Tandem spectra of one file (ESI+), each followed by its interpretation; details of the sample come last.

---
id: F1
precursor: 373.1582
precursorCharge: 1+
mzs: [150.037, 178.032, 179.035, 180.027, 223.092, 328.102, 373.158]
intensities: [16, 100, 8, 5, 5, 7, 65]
C20H24N2O3S, seen as [M+H]+. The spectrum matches Desacetyldiltiazem, COc1ccc(C2Sc3ccccc3N(CCN(C)C)C(=O)C2O)cc1 (MSI level 2). RT = 4.0 min.
Peak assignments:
- 150.037 = C8H8NS+
- 178.032 = C9H8NOS+
- 373.158 = C20H25N2O3S+ precursor

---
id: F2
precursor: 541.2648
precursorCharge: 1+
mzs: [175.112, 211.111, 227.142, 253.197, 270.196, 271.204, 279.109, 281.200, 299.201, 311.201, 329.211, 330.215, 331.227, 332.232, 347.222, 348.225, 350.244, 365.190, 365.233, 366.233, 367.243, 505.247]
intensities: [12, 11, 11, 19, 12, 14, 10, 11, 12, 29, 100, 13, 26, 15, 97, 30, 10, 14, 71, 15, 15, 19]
Ion C27H41O11+, likely [M+H]+ of C27H40O11; structure open. Likely class: Steroids and steroid derivatives. RT = 4.3 min.
Possible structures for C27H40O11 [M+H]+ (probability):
- CC12CCC(OC3OC(C(=O)O)C(O)C(O)C3O)CC1CCC1C2C(=O)CC2(C)C1CCC2(O)C(=O)CO, p=0.34
- CC12CCC(O)CC1CCC1C2C(=O)CC2(C)C1CCC2(O)C(=O)COC1OC(C(=O)O)C(O)C(O)C1O, p=0.25
- not listed, p=0.41
Peak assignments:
- 175.112 = C12H15O+
- 211.111 = C15H15O+
- 271.204 = C19H27O+
- 299.201 = C20H27O2+
- 311.201 = C21H27O2+
- 329.211 = C21H29O3+
- 331.227 = C21H31O3+
- 347.222 = C21H31O4+
- 365.233 = C21H33O5+

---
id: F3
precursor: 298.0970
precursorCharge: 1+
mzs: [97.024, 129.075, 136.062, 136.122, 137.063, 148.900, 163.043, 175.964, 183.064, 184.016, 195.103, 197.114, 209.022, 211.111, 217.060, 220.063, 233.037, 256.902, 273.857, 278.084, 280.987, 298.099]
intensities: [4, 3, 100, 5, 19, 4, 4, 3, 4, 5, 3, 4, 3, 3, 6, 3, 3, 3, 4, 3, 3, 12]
Ion C11H16N5O3S+, likely [M+H]+ of C11H15N5O3S; structure open. RT = 2.2 min.
Possible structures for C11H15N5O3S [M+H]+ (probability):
- 5'-methylthioadenosine, CSCC1OC(n2cnc3c(N)ncnc32)C(O)C1O, p=0.26
- CSC1C(O)C(CO)OC1n1cnc2c(N)ncnc21, p=0.04
- not listed, p=0.70
Peak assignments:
- 136.062 = C5H6N5+
- 163.043 = C6H11O3S+
- 298.099 = C11H16N5O3S+ precursor

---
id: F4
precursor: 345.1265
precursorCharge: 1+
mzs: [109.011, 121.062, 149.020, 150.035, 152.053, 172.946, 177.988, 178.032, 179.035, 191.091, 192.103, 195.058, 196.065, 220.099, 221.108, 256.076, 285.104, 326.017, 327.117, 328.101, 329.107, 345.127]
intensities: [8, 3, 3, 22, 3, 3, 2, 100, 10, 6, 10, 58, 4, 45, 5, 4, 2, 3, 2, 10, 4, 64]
Ion C18H21N2O3S+, likely [M+H]+ of C18H20N2O3S; structure open. Likely class: Benzothiazepines. RT = 3.9 min.
Possible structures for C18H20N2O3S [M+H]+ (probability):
- COc1ccc(C2Sc3ccccc3N(CCN)C(=O)C2O)cc1 (in silico), p=0.22
- not listed, p=0.78
Peak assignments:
- 109.011 = C6H5S+
- 178.032 = C9H8NOS+
- 195.058 = C9H11N2OS+
- 220.099 = C15H12N2+•
- 328.101 = C18H18NO3S+
- 345.127 = C18H21N2O3S+ precursor

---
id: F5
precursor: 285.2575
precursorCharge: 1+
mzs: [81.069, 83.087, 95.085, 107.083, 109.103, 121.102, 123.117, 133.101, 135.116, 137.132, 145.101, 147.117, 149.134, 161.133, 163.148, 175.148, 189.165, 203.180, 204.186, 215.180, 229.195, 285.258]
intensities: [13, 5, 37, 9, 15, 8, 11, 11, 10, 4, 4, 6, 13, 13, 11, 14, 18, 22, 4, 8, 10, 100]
The ion is C21H33+. RT = 5.9 min.
Possible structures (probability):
- pregnanediol, CC(O)C1CCC2C3CCC4CC(O)CCC4(C)C3CCC12C as [M+H-2H2O]+, p=0.45
- 5alpha-pregnene-3beta-ol, C=CC1CCC2C3CCC4CC(O)CCC4(C)C3CCC12C as [M+H-H2O]+, p=0.04
- not listed, p=0.51
Peak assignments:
- 81.069 = C6H9+
- 95.085 = C7H11+
- 121.102 = C9H13+
- 123.117 = C9H15+
- 133.101 = C10H13+
- 135.116 = C10H15+
- 137.132 = C10H17+
- 145.101 = C11H13+
- 147.117 = C11H15+
- 161.133 = C12H17+
- 163.148 = C12H19+
- 175.148 = C13H19+
- 215.180 = C16H23+
- 229.195 = C17H25+
- 285.258 = C21H33+ precursor

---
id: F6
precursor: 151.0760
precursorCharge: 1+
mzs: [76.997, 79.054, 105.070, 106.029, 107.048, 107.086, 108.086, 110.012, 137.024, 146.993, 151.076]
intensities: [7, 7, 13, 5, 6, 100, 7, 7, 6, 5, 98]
Ion C9H11O2+, likely [M+H]+ of C9H10O2; structure open. RT = 4.8 min.
Possible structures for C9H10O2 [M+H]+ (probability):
- 3,4-Dimethylbenzoic acid, Cc1ccc(C(=O)O)cc1C, p=0.06
- 3,5-dimethylbenzoic acid, Cc1cc(C)cc(C(=O)O)c1, p=0.05
- not listed, p=0.89
Peak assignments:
- 79.054 = C6H7+
- 105.070 = C8H9+
- 107.048 = C7H7O+
- 107.086 = C8H11+
- 151.076 = C9H11O2+ precursor

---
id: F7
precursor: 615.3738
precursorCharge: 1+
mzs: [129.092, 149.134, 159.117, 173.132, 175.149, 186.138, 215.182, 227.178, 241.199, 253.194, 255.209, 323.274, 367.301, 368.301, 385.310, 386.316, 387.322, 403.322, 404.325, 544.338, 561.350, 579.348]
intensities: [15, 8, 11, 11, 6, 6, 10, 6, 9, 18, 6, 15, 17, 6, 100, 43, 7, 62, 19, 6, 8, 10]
Ion C32H55O11+, likely [M+H]+ of C32H54O11; structure open. RT = 5.4 min.
Peak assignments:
- 129.092 = C7H13O2+
- 159.117 = C12H15+
- 173.132 = C13H17+
- 175.149 = C13H19+
- 323.274 = C24H35+
- 385.310 = C26H41O2+
- 386.316 = C26H42O2+•
- 403.322 = C26H43O3+

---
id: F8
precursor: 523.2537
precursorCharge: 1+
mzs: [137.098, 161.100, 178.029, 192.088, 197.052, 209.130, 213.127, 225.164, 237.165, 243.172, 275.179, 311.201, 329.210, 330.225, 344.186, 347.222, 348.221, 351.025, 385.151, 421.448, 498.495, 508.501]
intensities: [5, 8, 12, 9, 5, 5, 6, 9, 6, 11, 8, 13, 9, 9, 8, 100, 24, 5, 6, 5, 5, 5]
The ion is C27H39O10+. RT = 4.3 min.
Peak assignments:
- 213.127 = C15H17O+
- 225.164 = C17H21+
- 275.179 = C21H23+
- 311.201 = C21H27O2+
- 329.210 = C21H29O3+
- 347.222 = C21H31O4+
- 385.151 = C18H25O9+

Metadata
Species: Homo sapiens
Acquired on: maXis 4G
Study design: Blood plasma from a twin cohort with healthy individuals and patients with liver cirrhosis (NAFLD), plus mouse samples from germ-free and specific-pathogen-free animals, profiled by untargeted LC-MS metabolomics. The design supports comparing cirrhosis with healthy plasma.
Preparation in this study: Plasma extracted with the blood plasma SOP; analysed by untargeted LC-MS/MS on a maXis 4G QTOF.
Clinical group: healthy
Material: blood plasma
Data set: Nobel twin study blood plasma
Keywords: blood, serum, twins, NAFLD, Cirrhosis
